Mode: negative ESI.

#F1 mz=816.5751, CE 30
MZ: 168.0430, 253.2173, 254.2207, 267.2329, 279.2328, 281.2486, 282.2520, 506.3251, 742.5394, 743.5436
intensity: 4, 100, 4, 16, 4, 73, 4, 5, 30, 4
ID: [M+CH3COO]- of PC 16:1_18:1, C42H80NO8P (rule-based lipid annotation). Elutes at 10.8 min.
Peaks:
742.5394: C41H77NO8P- (loss of C3H6O2)
506.3251: C25H49NO7P-
281.2486: C18H33O2-
267.2329: C17H31O2-
253.2173: C16H29O2-
168.0430: C4H11NO4P-

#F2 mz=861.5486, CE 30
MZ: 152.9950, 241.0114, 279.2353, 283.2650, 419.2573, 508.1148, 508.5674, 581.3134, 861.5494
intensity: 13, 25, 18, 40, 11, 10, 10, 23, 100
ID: Likely formula C45H83O13P ([M-H]-, ion C45H82O13P-). Class: Glycerophospholipids. Elutes at 11.0 min.
Peaks:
861.5494: precursor
419.2573: C21H40O6P-
283.2650: C18H35O2-
241.0114: C6H10O8P-
152.9950: C3H6O5P-

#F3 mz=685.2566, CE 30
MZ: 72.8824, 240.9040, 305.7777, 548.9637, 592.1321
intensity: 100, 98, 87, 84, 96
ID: No confident match or formula. Elutes at 11.0 min.

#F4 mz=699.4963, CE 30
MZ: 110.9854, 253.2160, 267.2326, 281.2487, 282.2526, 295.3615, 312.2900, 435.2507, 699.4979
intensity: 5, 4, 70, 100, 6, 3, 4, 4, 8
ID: Likely formula C39H73O8P ([M-H]-, ion C39H72O8P-). Class: Glycerophospholipids. Elutes at 11.1 min.
Peaks:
699.4979: precursor
281.2487: C18H33O2-
267.2326: C17H31O2-
110.9854: CH4O4P-
Possible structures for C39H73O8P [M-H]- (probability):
CCCCCCCC=CCCCCCCCC(=O)OC(COC(=O)CCCCCCCC=CCCCCCCCC)COP(=O)(O)OC: 0.21
CCCCCCCC=CCCCCCCCC(=O)OCC(COP(=O)(O)OC)OC(=O)CCCCCCCC=CCCCCCCCC: 0.21
CCCCCCC=CCC=CCCCCCCCC(=O)OC(COC(=O)CCCCCCCCCCCCCCC)COP(=O)(O)OC: 0.05
not listed: 0.53

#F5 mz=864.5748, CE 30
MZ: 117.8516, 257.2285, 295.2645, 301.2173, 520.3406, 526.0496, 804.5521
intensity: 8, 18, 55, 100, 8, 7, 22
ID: Level 3: PC 19:1_20:5 | C47H82NO8P | [M+HCOO]-. Elutes at 11.1 min.
Peaks:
520.3406: C26H51NO7P-
301.2173: C20H29O2-
295.2645: C19H35O2-

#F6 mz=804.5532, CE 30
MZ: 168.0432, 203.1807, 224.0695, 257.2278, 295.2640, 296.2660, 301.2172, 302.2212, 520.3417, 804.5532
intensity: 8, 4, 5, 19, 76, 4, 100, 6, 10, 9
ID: Tentative composition C46H79NO8P-. Elutes at 11.1 min.
Peaks:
804.5532: precursor
520.3417: C26H51NO7P-
301.2172: C20H29O2-
295.2640: C19H35O2-
257.2278: C19H29-
224.0695: C7H15NO5P-
168.0432: C4H11NO4P-

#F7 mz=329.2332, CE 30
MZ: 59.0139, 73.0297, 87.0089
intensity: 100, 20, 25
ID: Ion formula C18H33O5-; adduct and structure open. Elutes at 11.1 min.
Peaks:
87.0089: C3H3O3-
73.0297: C3H5O2-
59.0139: C2H3O2-

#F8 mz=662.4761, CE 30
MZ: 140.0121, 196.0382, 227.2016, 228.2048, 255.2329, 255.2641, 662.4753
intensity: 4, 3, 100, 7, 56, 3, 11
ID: Head-group and chain ions give phosphatidylethanolamine: PE 14:0_16:0, C35H70NO8P, [M-H]-. Elutes at 11.2 min.
Peaks:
662.4753: precursor
255.2329: C16H31O2-
227.2016: C14H27O2-

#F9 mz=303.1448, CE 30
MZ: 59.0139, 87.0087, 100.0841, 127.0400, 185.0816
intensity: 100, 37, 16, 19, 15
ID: Ion formula C14H23O7-; adduct and structure open. Elutes at 11.2 min.
Peaks:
185.0816: C9H13O4-
127.0400: C6H7O3-
87.0087: C3H3O3-
59.0139: C2H3O2-

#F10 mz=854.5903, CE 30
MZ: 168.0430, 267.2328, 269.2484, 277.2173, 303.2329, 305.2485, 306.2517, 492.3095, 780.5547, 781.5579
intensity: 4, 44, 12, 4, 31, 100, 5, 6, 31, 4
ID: Level 3: PC 17:1_20:3 | C45H82NO8P | [M+CH3COO]-. Elutes at 11.2 min.
Peaks:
780.5547: C44H79NO8P- (loss of C3H6O2)
492.3095: C24H47NO7P-
305.2485: C20H33O2-
303.2329: C20H31O2-
277.2173: C18H29O2-
269.2484: C17H33O2-
267.2328: C17H31O2-
168.0430: C4H11NO4P-

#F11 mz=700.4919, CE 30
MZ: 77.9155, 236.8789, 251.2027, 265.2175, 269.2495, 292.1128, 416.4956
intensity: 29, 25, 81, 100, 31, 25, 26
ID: Tentative composition C38H71NO8P-. Elutes at 11.4 min.
Peaks:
269.2495: C17H33O2-
265.2175: C17H29O2-

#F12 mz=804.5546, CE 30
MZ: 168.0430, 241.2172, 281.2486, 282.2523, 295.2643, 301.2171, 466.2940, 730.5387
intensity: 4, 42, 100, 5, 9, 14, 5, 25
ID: Likely formula C46H80NO8P ([M-H]-, ion C46H79NO8P-). Class: Glycerophospholipids. Elutes at 11.5 min.
Peaks:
466.2940: C22H45NO7P-
301.2171: C20H29O2-
295.2643: C19H35O2-
281.2486: C18H33O2-
241.2172: C15H29O2-

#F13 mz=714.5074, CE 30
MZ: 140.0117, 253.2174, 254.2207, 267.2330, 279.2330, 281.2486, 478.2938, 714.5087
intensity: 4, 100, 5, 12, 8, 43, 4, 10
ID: Level 3: PE 16:1_18:1 | C39H74NO8P | [M-H]-. Double-bond positions are not determined. Elutes at 11.6 min.
Peaks:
714.5087: precursor
478.2938: C23H45NO7P-
281.2486: C18H33O2-
279.2330: C18H31O2-
267.2330: C17H31O2-
253.2174: C16H29O2-
140.0117: C2H7NO4P-

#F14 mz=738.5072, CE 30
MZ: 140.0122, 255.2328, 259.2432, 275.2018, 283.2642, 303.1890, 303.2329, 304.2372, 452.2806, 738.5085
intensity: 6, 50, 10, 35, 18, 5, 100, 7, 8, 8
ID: [M-H]- of PE 36:4, C41H74NO8P (rule-based lipid annotation). Elutes at 11.6 min.
Peaks:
738.5085: precursor
303.2329: C20H31O2-
283.2642: C18H35O2-
275.2018: C18H27O2-
259.2432: C19H31-
255.2328: C16H31O2-
140.0122: C2H7NO4P-

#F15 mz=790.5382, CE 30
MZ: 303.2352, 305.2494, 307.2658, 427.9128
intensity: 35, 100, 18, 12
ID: Likely formula C45H78NO8P ([M-H]-, ion C45H77NO8P-). Class: Glycerophospholipids. Elutes at 11.6 min.
Peaks:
305.2494: C20H33O2-

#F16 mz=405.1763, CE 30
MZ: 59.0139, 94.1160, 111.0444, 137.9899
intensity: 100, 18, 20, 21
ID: Ion formula C18H29O10-; adduct and structure open. Elutes at 11.7 min.
Peaks:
111.0444: C6H7O2-
59.0139: C2H3O2-

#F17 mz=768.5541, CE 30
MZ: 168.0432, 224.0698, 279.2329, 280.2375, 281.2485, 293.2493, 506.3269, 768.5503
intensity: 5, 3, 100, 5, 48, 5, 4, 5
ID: Likely formula C43H80NO8P ([M-H]-, ion C43H79NO8P-). Class: Glycerophospholipids. Elutes at 11.7 min.
Peaks:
768.5503: precursor
293.2493: C19H33O2-
281.2485: C18H33O2-
279.2329: C18H31O2-
168.0432: C4H11NO4P-
Possible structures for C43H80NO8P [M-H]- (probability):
PE-NMe2(18:2(9Z,12Z)/18:1(9Z)), CCCCCC=CCC=CCCCCCCCC(=O)OCC(COP(=O)(O)OCCN(C)C)OC(=O)CCCCCCCC=CCCCCCCCC: 0.14
PE-NMe2(18:1(9Z)/18:2(9Z,12Z)), CCCCCC=CCC=CCCCCCCCC(=O)OC(COC(=O)CCCCCCCC=CCCCCCCCC)COP(=O)(O)OCCN(C)C: 0.03
not listed: 0.83

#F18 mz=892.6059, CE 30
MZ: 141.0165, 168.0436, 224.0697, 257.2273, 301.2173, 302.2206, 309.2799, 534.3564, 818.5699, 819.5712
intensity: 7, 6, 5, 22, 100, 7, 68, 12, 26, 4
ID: PC 20:1_20:5, C48H84NO8P, [M+CH3COO]-; phosphatidylcholine by its class-specific fragments. Elutes at 11.8 min.
Peaks:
818.5699: C47H81NO8P- (loss of C3H6O2)
534.3564: C27H53NO7P-
309.2799: C20H37O2-
301.2173: C20H29O2-
257.2273: C19H29-
224.0697: C7H15NO5P-
168.0436: C4H11NO4P-

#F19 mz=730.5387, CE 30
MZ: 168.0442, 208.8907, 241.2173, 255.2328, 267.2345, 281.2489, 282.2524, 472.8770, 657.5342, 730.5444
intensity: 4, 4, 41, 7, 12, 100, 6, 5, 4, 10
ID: Likely formula C40H78NO8P ([M-H]-, ion C40H77NO8P-). Class: Glycerophospholipids. Elutes at 11.8 min.
Peaks:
730.5444: precursor
281.2489: C18H33O2-
255.2328: C16H31O2-
241.2173: C15H29O2-
Possible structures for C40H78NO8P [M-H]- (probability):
PE-NMe2(18:1(11Z)/15:0), CCCCCCC=CCCCCCCCCCC(=O)OCC(COP(=O)(O)OCCN(C)C)OC(=O)CCCCCCCCCCCCCC: 0.23
PE-NMe2(15:0/18:1(11Z)), CCCCCCC=CCCCCCCCCCC(=O)OC(COC(=O)CCCCCCCCCCCCCC)COP(=O)(O)OCCN(C)C: 0.19
not listed: 0.58

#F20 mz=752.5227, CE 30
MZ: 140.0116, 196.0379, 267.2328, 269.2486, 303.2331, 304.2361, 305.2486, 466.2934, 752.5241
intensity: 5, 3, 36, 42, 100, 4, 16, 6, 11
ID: PE 37:4, C42H76NO8P, [M-H]-; phosphatidylethanolamine by its class-specific fragments. Only the total of carbons and double bonds is known. Elutes at 11.9 min.
Peaks:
752.5241: precursor
466.2934: C22H45NO7P-
305.2486: C20H33O2-
303.2331: C20H31O2-
269.2486: C17H33O2-
267.2328: C17H31O2-
140.0116: C2H7NO4P-

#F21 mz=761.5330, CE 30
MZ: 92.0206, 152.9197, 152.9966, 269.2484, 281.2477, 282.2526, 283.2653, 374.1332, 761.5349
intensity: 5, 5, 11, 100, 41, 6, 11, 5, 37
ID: [M-H]- of PG 17:0_18:1, C41H79O10P (rule-based lipid annotation). Double-bond positions are not determined. Elutes at 12.0 min.
Peaks:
761.5349: precursor
281.2477: C18H33O2-
269.2484: C17H33O2-
152.9966: C3H6O5P-

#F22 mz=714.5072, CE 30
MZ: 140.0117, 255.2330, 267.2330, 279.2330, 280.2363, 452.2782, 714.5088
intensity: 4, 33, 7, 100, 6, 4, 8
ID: Fragments are those of a phosphatidylethanolamine. Mass fits PE 16:0_18:2, C39H74NO8P, as [M-H]-. Chain lengths come from the fragments; sn-positions and double-bond positions are open. Elutes at 12.0 min.
Peaks:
714.5088: precursor
452.2782: C21H43NO7P-
279.2330: C18H31O2-
267.2330: C17H31O2-
255.2330: C16H31O2-

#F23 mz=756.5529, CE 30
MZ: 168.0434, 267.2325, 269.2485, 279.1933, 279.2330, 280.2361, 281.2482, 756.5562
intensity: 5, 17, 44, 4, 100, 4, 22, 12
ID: Likely formula C42H80NO8P ([M-H]-, ion C42H79NO8P-). Class: Glycerophospholipids. Elutes at 12.1 min.
Peaks:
756.5562: precursor
281.2482: C18H33O2-
279.2330: C18H31O2-
269.2485: C17H33O2-
267.2325: C17H31O2-
168.0434: C4H11NO4P-

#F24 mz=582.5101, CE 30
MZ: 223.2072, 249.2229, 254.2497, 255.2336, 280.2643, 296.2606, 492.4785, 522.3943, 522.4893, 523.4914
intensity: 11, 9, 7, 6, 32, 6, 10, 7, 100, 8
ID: Lipid Cer 33:1;O2 (C33H65NO3, [M+CH3COO]-); chains and positions are not fixed. Elutes at 12.2 min.
Peaks:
522.4893: C33H64NO3- (loss of C2H4O2)
492.4785: C32H62NO2- (loss of C3H6O3)
280.2643: C18H34NO-
255.2336: C16H31O2-
254.2497: C16H32NO-
249.2229: C17H29O-
223.2072: C15H27O-

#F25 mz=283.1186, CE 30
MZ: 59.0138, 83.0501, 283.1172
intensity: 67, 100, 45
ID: Ion formula C14H19O6-; adduct and structure open. Elutes at 12.2 min.
Peaks:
283.1172: precursor
83.0501: C5H7O-
59.0138: C2H3O2-

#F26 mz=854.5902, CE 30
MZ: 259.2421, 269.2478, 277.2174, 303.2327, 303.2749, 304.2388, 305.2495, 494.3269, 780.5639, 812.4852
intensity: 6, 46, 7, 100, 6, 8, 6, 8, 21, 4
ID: Likely formula C45H82NO8P ([M+CH3COO]-, ion C47H85NO10P-). Class: Glycerophospholipids. Elutes at 12.2 min.
Peaks:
305.2495: C20H33O2-
303.2327: C20H31O2-
277.2174: C18H29O2-
269.2478: C17H33O2-

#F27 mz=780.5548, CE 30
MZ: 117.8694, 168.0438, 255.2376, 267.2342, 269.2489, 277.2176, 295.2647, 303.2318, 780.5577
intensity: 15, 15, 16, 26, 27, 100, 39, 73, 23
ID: Likely formula C44H80NO8P ([M-H]-, ion C44H79NO8P-). Class: Glycerophospholipids. Elutes at 12.3 min.
Peaks:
780.5577: precursor
295.2647: C19H35O2-
277.2176: C18H29O2-
269.2489: C17H33O2-
168.0438: C4H11NO4P-

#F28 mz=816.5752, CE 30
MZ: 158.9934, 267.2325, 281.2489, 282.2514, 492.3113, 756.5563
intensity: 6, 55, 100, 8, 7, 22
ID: Fragments are those of a phosphatidylcholine. Mass fits PC 17:1_18:1, C43H82NO8P, as [M+HCOO]-. Chain lengths come from the fragments; sn-positions and double-bond positions are open. Elutes at 12.3 min.
Peaks:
756.5563: C42H79NO8P- (loss of C2H4O2)
281.2489: C18H33O2-
267.2325: C17H31O2-
158.9934: C5H3O6-

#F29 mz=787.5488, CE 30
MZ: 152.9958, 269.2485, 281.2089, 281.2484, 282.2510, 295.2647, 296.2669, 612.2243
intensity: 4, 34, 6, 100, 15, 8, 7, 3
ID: Lipid: PG 18:1_19:1 (C43H81O10P, [M-H]-). Elutes at 12.4 min.
Peaks:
295.2647: C19H35O2-
281.2484: C18H33O2-
269.2485: C17H33O2-

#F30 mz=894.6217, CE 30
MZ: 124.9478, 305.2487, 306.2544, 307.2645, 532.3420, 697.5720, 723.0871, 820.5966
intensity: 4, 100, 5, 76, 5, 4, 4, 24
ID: Likely formula C48H86NO8P ([M+CH3COO]-, ion C50H89NO10P-). Class: Glycerophospholipids. Elutes at 12.4 min.
Peaks:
532.3420: C27H51NO7P-
307.2645: C20H35O2-
305.2487: C20H33O2-

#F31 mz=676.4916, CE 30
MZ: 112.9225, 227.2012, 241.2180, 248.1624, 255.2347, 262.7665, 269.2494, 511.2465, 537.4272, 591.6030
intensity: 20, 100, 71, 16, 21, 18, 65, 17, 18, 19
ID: Likely formula C36H72NO8P ([M-H]-, ion C36H71NO8P-). Class: Glycerophospholipids. Elutes at 12.5 min.
Peaks:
269.2494: C17H33O2-
241.2180: C15H29O2-
227.2012: C14H27O2-

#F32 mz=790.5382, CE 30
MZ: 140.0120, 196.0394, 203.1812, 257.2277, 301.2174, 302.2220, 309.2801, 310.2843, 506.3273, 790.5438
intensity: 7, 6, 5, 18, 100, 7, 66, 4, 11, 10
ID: Head-group and chain ions give phosphatidylethanolamine: PE 20:1_20:5, C45H78NO8P, [M-H]-. Chain lengths come from the fragments; sn-positions and double-bond positions are open. Elutes at 12.6 min.
Peaks:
790.5438: precursor
309.2801: C20H37O2-
301.2174: C20H29O2-
257.2277: C19H29-
203.1812: C15H23-
140.0120: C2H7NO4P-

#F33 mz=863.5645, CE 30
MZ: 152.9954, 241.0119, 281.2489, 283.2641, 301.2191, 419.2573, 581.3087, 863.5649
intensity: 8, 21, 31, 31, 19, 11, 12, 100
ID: Fragments are those of a phosphatidylinositol. Mass fits PI 18:0_18:1, C45H85O13P, as [M-H]-. Elutes at 12.6 min.
Peaks:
863.5649: precursor
581.3087: C27H50O11P-
419.2573: C21H40O6P-
283.2641: C18H35O2-
281.2489: C18H33O2-
241.0119: C6H10O8P-
152.9954: C3H6O5P-

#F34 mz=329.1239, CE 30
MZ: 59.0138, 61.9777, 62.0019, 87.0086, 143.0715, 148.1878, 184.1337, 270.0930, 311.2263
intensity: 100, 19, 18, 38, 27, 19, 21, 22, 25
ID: Ion formula C15H21O8-; adduct and structure open. Another ion of the same compound would help confirm this. Elutes at 12.7 min.
Peaks:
143.0715: C7H11O3-
87.0086: C3H3O3-
59.0138: C2H3O2-

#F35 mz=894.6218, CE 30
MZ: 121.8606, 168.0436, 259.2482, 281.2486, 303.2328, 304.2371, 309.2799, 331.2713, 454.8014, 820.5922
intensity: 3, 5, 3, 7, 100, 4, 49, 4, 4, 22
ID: Likely formula C48H86NO8P ([M+CH3COO]-, ion C50H89NO10P-). Class: Glycerophospholipids. Elutes at 12.8 min.
Peaks:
309.2799: C20H37O2-
303.2328: C20H31O2-
281.2486: C18H33O2-
168.0436: C4H11NO4P-

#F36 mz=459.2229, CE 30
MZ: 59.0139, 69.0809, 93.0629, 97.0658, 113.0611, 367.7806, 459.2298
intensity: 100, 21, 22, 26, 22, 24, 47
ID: Ion formula C22H35O10-; adduct and structure open. Elutes at 12.8 min.
Peaks:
113.0611: C6H9O2-
97.0658: C6H9O-
59.0139: C2H3O2-

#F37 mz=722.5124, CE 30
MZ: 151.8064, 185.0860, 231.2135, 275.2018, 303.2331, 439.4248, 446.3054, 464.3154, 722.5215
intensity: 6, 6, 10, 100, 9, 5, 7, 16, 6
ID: Likely formula C41H74NO7P ([M-H]-, ion C41H73NO7P-). Class: Glycerophospholipids. Elutes at 12.9 min.
Peaks:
722.5215: precursor
464.3154: C23H47NO6P-
446.3054: C23H45NO5P-
303.2331: C20H31O2-
275.2018: C18H27O2-

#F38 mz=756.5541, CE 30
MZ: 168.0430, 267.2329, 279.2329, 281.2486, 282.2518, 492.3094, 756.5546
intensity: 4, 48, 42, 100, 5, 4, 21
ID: Ion formula C42H79NO8P-; adduct and structure open. Class: Glycerophospholipids. Elutes at 12.9 min.
Peaks:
756.5546: precursor
281.2486: C18H33O2-
279.2329: C18H31O2-
267.2329: C17H31O2-

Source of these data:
MS platform: Thermo Orbitrap ID-X Tribrid
Preparation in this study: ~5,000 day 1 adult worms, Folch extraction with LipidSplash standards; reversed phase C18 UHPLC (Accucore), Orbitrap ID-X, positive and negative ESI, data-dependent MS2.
Method: negative mode lipidomics, C18
Run type: pooled QC
Sample: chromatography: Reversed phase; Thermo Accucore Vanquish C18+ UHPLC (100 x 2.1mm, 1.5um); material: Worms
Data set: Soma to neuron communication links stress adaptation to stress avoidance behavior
